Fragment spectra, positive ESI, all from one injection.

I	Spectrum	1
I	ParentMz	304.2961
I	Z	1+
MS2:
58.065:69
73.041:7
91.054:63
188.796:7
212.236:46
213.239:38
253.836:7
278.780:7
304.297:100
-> [M]+ of C21H38N: Benzododecinium, CCCCCCCCCCCC[N+](C)(C)Cc1ccccc1, or an isomer much like it. Confidence 0.93. Retention time: 1130 s. Energy setting: 20.
Structure candidates for C21H38N [M]+, most likely first: Benzododecinium, CCCCCCCCCCCC[N+](C)(C)Cc1ccccc1, p=0.93; not listed, p=0.07
Assigned peaks: 304.297 C21H38N+ precursor; 212.236 C14H30N+ loss of C7H8; 91.054 C7H7+; 58.065 C3H8N+

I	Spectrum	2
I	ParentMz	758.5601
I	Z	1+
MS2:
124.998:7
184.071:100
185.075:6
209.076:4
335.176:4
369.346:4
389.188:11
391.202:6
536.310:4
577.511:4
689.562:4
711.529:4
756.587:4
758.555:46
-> Level 3: PC 34:2 | C42H80NO8P | [M+H]+. Retention time: 1226 s. Energy setting: 20.
Assigned peaks: 369.346 C27H45+; 184.071 C5H15NO4P+; 124.998 C2H6O4P+

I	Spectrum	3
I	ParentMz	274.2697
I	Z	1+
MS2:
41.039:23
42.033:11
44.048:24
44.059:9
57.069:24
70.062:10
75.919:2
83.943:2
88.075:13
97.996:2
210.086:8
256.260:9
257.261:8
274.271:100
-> Composition C16H36NO2+; not identified further. Confidence 1.00. Retention time: 1174 s. Energy setting: 20.
Assigned peaks: 274.271 C16H36NO2+ precursor; 256.260 C16H34NO+ loss of H2O; 57.069 C4H9+; 41.039 C3H5+

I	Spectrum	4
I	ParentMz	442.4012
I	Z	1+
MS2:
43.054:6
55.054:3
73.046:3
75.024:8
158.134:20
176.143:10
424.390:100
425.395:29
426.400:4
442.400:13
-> Formula C30H51NO ([M+H]+), rings plus double bonds: 6. No structure assigned. Retention time: 1206 s. Energy setting: 20.
Assigned peaks: 442.400 C30H52NO+ precursor; 424.390 C30H50N+ loss of H2O; 176.143 C12H18N+; 43.054 C3H7+

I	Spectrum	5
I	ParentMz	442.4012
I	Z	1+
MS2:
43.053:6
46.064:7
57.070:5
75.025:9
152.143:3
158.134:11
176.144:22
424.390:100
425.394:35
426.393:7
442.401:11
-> Formula C30H51NO ([M+H]+), rings plus double bonds: 6. No structure assigned. Retention time: 1180 s. Energy setting: 20.
Assigned peaks: 442.401 C30H52NO+ precursor; 424.390 C30H50N+ loss of H2O; 176.144 C12H18N+; 57.070 C4H9+; 46.064 C2H8N+; 43.053 C3H7+

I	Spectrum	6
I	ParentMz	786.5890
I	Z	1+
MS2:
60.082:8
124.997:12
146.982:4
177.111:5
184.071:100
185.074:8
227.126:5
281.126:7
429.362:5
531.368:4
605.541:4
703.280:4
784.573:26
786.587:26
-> Composition C44H85NO8P+; not identified further. Confidence 1.00. Retention time: 1145 s. Energy setting: 20.
Assigned peaks: 281.126 C15H22O3P+; 227.126 C12H19O4+; 184.071 C5H15NO4P+; 146.982 C4H4O4P+; 60.082 C3H10N+

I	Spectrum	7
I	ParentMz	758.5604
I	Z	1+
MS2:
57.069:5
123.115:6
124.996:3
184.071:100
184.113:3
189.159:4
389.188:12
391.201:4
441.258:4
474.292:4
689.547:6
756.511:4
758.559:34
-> phosphatidylcholine; PC 34:2; C42H80NO8P; [M+H]+. Only the total of carbons and double bonds is known. Retention time: 1175 s. Energy setting: 20.
Assigned peaks: 758.559 C42H81NO8P+ precursor; 689.547 C39H78O7P+ loss of C3H3NO; 474.292 C24H45NO6P+; 184.071 C5H15NO4P+; 123.115 C9H15+; 57.069 C4H9+

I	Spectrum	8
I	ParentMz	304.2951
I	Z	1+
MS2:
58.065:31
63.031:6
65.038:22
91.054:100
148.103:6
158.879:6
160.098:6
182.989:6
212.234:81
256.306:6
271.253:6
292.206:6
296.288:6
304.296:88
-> [M]+ of C21H38N: Benzododecinium, CCCCCCCCCCCC[N+](C)(C)Cc1ccccc1, or an isomer much like it. Confidence 0.93. Retention time: 1133 s. Energy setting: 20.
Structure candidates for C21H38N [M]+, most likely first: Benzododecinium, CCCCCCCCCCCC[N+](C)(C)Cc1ccccc1, p=0.93; not listed, p=0.07
Assigned peaks: 304.296 C21H38N+ precursor; 212.234 C14H30N+ loss of C7H8; 91.054 C7H7+; 65.038 C5H5+; 58.065 C3H8N+

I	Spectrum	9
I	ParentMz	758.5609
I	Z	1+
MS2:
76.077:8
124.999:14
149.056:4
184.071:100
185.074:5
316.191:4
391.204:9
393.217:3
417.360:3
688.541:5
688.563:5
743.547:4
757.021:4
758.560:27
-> Fragments are those of a phosphatidylcholine. Mass fits PC 34:2, C42H80NO8P, as [M+H]+. Retention time: 1202 s. Energy setting: 20.
Assigned peaks: 758.560 C42H81NO8P+ precursor; 184.071 C5H15NO4P+; 124.999 C2H6O4P+; 76.077 C3H10NO+

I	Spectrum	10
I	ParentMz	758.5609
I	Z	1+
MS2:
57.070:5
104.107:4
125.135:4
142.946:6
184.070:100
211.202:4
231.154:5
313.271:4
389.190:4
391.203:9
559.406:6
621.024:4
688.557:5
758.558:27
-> Fragments are those of a phosphatidylcholine. Mass fits PC 34:2, C42H80NO8P, as [M+H]+. Retention time: 1227 s. Energy setting: 20.
Assigned peaks: 758.558 C42H81NO8P+ precursor; 688.557 C39H79NO6P+ loss of C3H2O2; 559.406 C31H60O6P+; 313.271 C19H37O3+; 184.070 C5H15NO4P+; 104.107 C5H14NO+; 57.070 C4H9+

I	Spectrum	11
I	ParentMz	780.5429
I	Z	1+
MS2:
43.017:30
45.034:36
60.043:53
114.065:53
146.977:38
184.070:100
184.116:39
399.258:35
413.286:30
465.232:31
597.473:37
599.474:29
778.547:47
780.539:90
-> Composition C42H80NNaO8P+; not identified further. Class: Glycerophospholipids. Another ion of the same compound would help confirm this. Confidence 0.94. Retention time: 1133 s. Energy setting: 20.
Assigned peaks: 780.539 C42H80NNaO8P+ precursor; 399.258 C20H41NaO4P+; 60.043 C2H6NO+; 45.034 C2H5O+; 43.017 C2H3O+

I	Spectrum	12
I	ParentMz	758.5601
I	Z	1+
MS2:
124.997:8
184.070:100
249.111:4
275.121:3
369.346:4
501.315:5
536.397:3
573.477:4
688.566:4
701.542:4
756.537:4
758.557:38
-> Fragments are those of a phosphatidylcholine. Mass fits PC 34:2, C42H80NO8P, as [M+H]+. Retention time: 1188 s. Energy setting: 20.
Assigned peaks: 758.557 C42H81NO8P+ precursor; 369.346 C27H45+; 184.070 C5H15NO4P+; 124.997 C2H6O4P+

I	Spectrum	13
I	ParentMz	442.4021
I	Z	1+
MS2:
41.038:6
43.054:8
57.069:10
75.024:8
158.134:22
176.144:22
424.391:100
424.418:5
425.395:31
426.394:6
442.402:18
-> Ion C30H52NO+; neutral C30H51NO, RDBE 6; structure open. Retention time: 1219 s. Energy setting: 20.
Assigned peaks: 442.402 C30H52NO+ precursor; 424.391 C30H50N+ loss of H2O; 176.144 C12H18N+; 57.069 C4H9+; 43.054 C3H7+; 41.038 C3H5+

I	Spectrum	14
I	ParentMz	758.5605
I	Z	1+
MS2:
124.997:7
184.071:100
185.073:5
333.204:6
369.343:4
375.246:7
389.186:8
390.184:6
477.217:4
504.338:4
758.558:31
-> PC 34:2, C42H80NO8P, [M+H]+; phosphatidylcholine by its class-specific fragments. Retention time: 1136 s. Energy setting: 20.
Assigned peaks: 758.558 C42H81NO8P+ precursor; 504.338 C26H51NO6P+; 333.204 C20H29O4+; 184.071 C5H15NO4P+

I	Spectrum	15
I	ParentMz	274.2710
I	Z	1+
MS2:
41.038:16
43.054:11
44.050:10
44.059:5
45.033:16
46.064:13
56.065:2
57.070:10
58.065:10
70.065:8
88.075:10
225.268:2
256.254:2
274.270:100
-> Composition C16H36NO2+; not identified further. Confidence 1.00. Retention time: 1164 s. Energy setting: 20.
Structure candidates, most likely first: Lauryldiethanolamine, CCCCCCCCCCCCN(CCO)CCO as [M+H]+, p=0.25; bis(2-hydroxyethyl)-methyl-undecylazanium, CCCCCCCCCCC[N+](C)(CCO)CCO as [M]+, p=0.09; Palmitic acid, CCCCCCCCCCCCCCCC(=O)O as [M+NH4]+, p=0.05; dihexyl-bis(2-hydroxyethyl)azanium, CCCCCC[N+](CCO)(CCO)CCCCCC as [M]+, p=0.04; CCCCCCCCCCCC[N+](C)(CO)CCO as [M]+ (in silico), p=0.03; not listed, p=0.54
Assigned peaks: 274.270 C16H36NO2+ precursor; 88.075 C4H10NO+; 70.065 C4H8N+; 58.065 C3H8N+; 57.070 C4H9+; 46.064 C2H8N+; 45.033 C2H5O+; 44.050 C2H6N+; 43.054 C3H7+; 41.038 C3H5+

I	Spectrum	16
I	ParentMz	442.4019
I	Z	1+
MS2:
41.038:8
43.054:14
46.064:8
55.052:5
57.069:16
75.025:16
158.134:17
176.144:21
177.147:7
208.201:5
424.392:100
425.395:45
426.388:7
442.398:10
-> Level 4: C30H52NO+. Retention time: 1140 s. Energy setting: 20.
Assigned peaks: 442.398 C30H52NO+ precursor; 424.392 C30H50N+ loss of H2O; 176.144 C12H18N+; 57.069 C4H9+; 55.052 C4H7+; 46.064 C2H8N+; 43.054 C3H7+; 41.038 C3H5+

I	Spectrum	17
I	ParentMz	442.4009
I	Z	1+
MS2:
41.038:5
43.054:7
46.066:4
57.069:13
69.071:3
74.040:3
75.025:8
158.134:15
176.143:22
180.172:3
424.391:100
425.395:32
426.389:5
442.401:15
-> C30H52NO+ fits the precursor and fragments; [M+H]+ of C30H51NO. Structure not assigned. Retention time: 1166 s. Energy setting: 20.
Assigned peaks: 442.401 C30H52NO+ precursor; 424.391 C30H50N+ loss of H2O; 176.143 C12H18N+; 57.069 C4H9+; 43.054 C3H7+; 41.038 C3H5+

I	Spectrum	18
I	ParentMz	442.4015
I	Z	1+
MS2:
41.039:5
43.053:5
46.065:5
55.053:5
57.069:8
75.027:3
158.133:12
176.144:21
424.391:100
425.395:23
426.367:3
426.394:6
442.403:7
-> Formula only (level 4): ion C30H52NO+; adduct uncertain. Retention time: 1128 s. Energy setting: 20.
Assigned peaks: 442.403 C30H52NO+ precursor; 424.391 C30H50N+ loss of H2O; 176.144 C12H18N+; 57.069 C4H9+; 55.053 C4H7+; 46.065 C2H8N+; 43.053 C3H7+; 41.039 C3H5+

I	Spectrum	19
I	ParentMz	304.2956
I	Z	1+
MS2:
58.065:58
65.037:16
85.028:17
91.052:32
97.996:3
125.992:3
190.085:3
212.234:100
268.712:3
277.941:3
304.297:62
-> [M]+ of C21H38N: Benzododecinium, CCCCCCCCCCCC[N+](C)(C)Cc1ccccc1, or an isomer much like it. Confidence 0.92. Retention time: 1184 s. Energy setting: 20.
Structure candidates for C21H38N [M]+, most likely first: Benzododecinium, CCCCCCCCCCCC[N+](C)(C)Cc1ccccc1, p=0.92; not listed, p=0.08
Assigned peaks: 304.297 C21H38N+ precursor; 212.234 C14H30N+ loss of C7H8; 91.052 C7H7+; 65.037 C5H5+; 58.065 C3H8N+

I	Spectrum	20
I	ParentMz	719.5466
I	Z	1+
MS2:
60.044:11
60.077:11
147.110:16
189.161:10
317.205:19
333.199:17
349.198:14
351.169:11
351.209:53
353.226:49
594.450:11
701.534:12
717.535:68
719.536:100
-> Level 4: C39H68F2N8O2 | [M+H]+. Retention time: 1181 s. Energy setting: 20.
Assigned peaks: 701.534 C39H67F2N8O+ loss of H2O; 189.161 C14H21+; 60.044 C2H6NO+

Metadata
Organism: Homo sapiens
MS platform: Bruker TIMS tof MS
Run details: material: urine; extract: FASP filtrate; sample source: Urine; factor: Metabolite peak Area; chromatography: Reversed phase; Bruker Intensity Solo 1.8 C18-2 (2.1 × 100 mm 1.8 μm 90 Å)
Study: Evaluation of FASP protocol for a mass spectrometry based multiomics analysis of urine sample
